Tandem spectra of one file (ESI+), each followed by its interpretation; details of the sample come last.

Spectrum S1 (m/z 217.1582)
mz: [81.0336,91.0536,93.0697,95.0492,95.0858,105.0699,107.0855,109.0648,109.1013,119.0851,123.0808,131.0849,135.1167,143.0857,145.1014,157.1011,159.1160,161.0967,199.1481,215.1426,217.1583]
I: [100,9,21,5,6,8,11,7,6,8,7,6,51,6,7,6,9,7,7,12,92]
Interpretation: Composition C15H21O+; not identified further. Estimated probability 1.00. It comes off at 16.0 min.
Peaks: 81.0336 = C5H5O+ | 91.0536 = C7H7+ | 93.0697 = C7H9+ | 95.0492 = C6H7O+ | 95.0858 = C7H11+ | 105.0699 = C8H9+ | 107.0855 = C8H11+ | 109.0648 = C7H9O+ | 109.1013 = C8H13+ | 119.0851 = C9H11+ (C6H10O lost) | 123.0808 = C8H11O+ (C7H10 lost) | 131.0849 = C10H11+ (C5H10O lost) | 143.0857 = C11H11+ (C4H10O lost) | 145.1014 = C11H13+ (C4H8O lost) | 157.1011 = C12H13+ (C3H8O lost) | 159.1160 = C12H15+ (C3H6O lost) | 161.0967 = C11H13O+ (C4H8 lost) | 199.1481 = C15H19+ (H2O lost) | 217.1583 = precursor

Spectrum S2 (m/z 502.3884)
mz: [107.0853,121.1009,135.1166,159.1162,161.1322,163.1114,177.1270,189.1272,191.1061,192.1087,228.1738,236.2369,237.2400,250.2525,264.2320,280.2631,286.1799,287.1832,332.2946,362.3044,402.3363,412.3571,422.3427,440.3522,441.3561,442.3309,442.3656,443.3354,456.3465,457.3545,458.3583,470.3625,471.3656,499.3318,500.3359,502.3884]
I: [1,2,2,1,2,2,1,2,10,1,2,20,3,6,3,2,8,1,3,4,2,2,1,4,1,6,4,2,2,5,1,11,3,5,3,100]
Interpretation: Best ion formula, uncertain: C31H52NO4+. Estimated probability 0.79. It comes off at 16.1 min.
Peaks: 107.0853 = C8H11+ | 159.1162 = C12H15+ | 161.1322 = C12H17+ | 163.1114 = C11H15O+ | 177.1270 = C12H17O+ | 189.1272 = C13H17O+ | 191.1061 = C12H15O2+ | 228.1738 = C16H22N+ | 236.2369 = C16H30N+ | 250.2525 = C17H32N+ | 264.2320 = C17H30NO+ | 280.2631 = C18H34NO+ | 286.1799 = C18H24NO2+ | 332.2946 = C22H38NO+ | 362.3044 = C23H40NO2+ | 402.3363 = C26H44NO2+ | 412.3571 = C28H46NO+ (C3H6O3 lost) | 422.3427 = C29H44NO+ (C2H8O3 lost) | 440.3522 = C29H46NO2+ (C2H6O2 lost) | 442.3309 = C28H44NO3+ (C3H8O lost) | 442.3656 = C29H48NO2+ (C2H4O2 lost) | 456.3465 = C29H46NO3+ (C2H6O lost) | 457.3545 = C29H47NO3+• | 470.3625 = C30H48NO3+ (CH4O lost) | 502.3884 = precursor

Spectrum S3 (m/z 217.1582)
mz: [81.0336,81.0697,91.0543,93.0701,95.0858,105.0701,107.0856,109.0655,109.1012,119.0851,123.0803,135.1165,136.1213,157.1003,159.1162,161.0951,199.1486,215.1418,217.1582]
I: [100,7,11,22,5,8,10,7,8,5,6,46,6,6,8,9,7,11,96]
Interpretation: Composition C15H21O+; not identified further. Estimated probability 1.00. It comes off at 16.1 min.
Peaks: 81.0336 = C5H5O+ | 81.0697 = C6H9+ | 91.0543 = C7H7+ | 93.0701 = C7H9+ | 95.0858 = C7H11+ | 105.0701 = C8H9+ | 107.0856 = C8H11+ | 109.0655 = C7H9O+ | 109.1012 = C8H13+ | 119.0851 = C9H11+ (C6H10O lost) | 123.0803 = C8H11O+ (C7H10 lost) | 157.1003 = C12H13+ (C3H8O lost) | 159.1162 = C12H15+ (C3H6O lost) | 161.0951 = C11H13O+ (C4H8 lost) | 199.1486 = C15H19+ (H2O lost) | 217.1582 = precursor

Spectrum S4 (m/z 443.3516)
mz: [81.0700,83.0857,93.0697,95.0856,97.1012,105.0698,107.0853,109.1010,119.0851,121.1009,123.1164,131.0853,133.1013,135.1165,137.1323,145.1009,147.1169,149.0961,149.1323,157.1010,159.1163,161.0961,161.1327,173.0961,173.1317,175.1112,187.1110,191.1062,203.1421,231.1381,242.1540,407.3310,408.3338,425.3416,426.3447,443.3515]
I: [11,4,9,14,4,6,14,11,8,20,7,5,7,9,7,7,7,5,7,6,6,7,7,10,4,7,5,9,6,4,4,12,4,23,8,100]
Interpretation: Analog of Ergosterol peroxide (CC(C)C(C)C=CC(C)C1CCC2C1(C)CCC1C23C=CC2(CC(O)CCC12C)OO3); mass difference +14.0157, +CH2. That gives C29H46O3 ([M+H]+). Suggests one more CH2 (methylated form or homolog). The formula is firmer than the structure. It comes off at 16.2 min.
Peaks: 81.0700 = C6H9+ | 83.0857 = C6H11+ | 93.0697 = C7H9+ | 95.0856 = C7H11+ | 97.1012 = C7H13+ | 105.0698 = C8H9+ | 107.0853 = C8H11+ | 109.1010 = C8H13+ | 119.0851 = C9H11+ | 123.1164 = C9H15+ | 131.0853 = C10H11+ | 133.1013 = C10H13+ | 137.1323 = C10H17+ | 145.1009 = C11H13+ | 147.1169 = C11H15+ | 149.0961 = C10H13O+ | 149.1323 = C11H17+ | 157.1010 = C12H13+ | 159.1163 = C12H15+ | 161.0961 = C11H13O+ | 161.1327 = C12H17+ | 173.0961 = C12H13O+ | 173.1317 = C13H17+ | 175.1112 = C12H15O+ | 187.1110 = C13H15O+ | 191.1062 = C12H15O2+ | 203.1421 = C14H19O+ | 407.3310 = C29H43O+ (2 H2O lost) | 425.3416 = C29H45O2+ (H2O lost) | 443.3515 = precursor

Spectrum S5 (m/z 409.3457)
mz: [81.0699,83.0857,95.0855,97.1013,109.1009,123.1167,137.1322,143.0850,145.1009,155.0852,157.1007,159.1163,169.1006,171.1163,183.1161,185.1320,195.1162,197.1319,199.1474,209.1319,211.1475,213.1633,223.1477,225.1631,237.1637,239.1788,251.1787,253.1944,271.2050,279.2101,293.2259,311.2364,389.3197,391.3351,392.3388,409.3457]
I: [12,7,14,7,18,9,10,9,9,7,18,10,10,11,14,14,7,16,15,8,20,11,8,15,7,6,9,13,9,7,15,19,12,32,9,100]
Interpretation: Best ion formula, uncertain: C29H45O+. Likely class: Steroids and steroid derivatives. Estimated probability 0.81. It comes off at 16.2 min.
Peaks: 81.0699 = C6H9+ | 83.0857 = C6H11+ | 95.0855 = C7H11+ | 97.1013 = C7H13+ | 109.1009 = C8H13+ | 123.1167 = C9H15+ | 137.1322 = C10H17+ | 143.0850 = C11H11+ | 145.1009 = C11H13+ | 155.0852 = C12H11+ | 157.1007 = C12H13+ | 159.1163 = C12H15+ | 169.1006 = C13H13+ | 171.1163 = C13H15+ | 183.1161 = C14H15+ | 185.1320 = C14H17+ | 195.1162 = C15H15+ | 197.1319 = C15H17+ | 199.1474 = C15H19+ | 209.1319 = C16H17+ | 211.1475 = C16H19+ | 213.1633 = C16H21+ | 223.1477 = C17H19+ | 225.1631 = C17H21+ | 237.1637 = C18H21+ | 239.1788 = C18H23+ | 251.1787 = C19H23+ | 253.1944 = C19H25+ | 271.2050 = C19H27O+ | 279.2101 = C21H27+ | 293.2259 = C22H29+ | 311.2364 = C22H31O+ (C7H14 lost) | 391.3351 = C29H43+ (H2O lost) | 409.3457 = precursor

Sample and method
Species: Dysidea (sponge)
Setting: Solomon Islands
Method: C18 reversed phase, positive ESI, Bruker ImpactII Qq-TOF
Material: frozen sponge tissue
Extract: dichloromethane-methanol (1:1)
Project: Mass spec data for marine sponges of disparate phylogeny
